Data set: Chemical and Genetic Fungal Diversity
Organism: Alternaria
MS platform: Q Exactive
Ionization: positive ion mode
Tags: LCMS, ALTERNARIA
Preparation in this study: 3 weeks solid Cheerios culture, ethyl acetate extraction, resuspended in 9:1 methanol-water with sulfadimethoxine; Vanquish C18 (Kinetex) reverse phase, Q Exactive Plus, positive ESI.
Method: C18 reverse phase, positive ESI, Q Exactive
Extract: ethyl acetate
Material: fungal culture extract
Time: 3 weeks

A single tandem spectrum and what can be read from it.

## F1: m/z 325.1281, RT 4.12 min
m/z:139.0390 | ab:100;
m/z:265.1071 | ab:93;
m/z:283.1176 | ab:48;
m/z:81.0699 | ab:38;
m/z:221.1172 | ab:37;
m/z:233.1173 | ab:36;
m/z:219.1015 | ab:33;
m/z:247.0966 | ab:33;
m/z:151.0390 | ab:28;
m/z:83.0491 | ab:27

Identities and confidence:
F1 (325.1281): C16H21O7+; most likely C16H20O7 as [M+H]+. No structure assigned.
Annotated peaks: 81.0699 C6H9+; 83.0491 C5H7O+; 139.0390 C7H7O3+ (loss of C9H14O4); 151.0390 C8H7O3+ (loss of C8H14O4); 219.1015 C13H15O3+ (loss of C3H6O4); 221.1172 C13H17O3+ (loss of C3H4O4); 233.1173 C14H17O3+ (loss of C2H4O4); 247.0966 C14H15O4+ (loss of C2H6O3); 265.1071 C14H17O5+ (loss of C2H4O2); 283.1176 C14H19O6+ (loss of C2H2O)
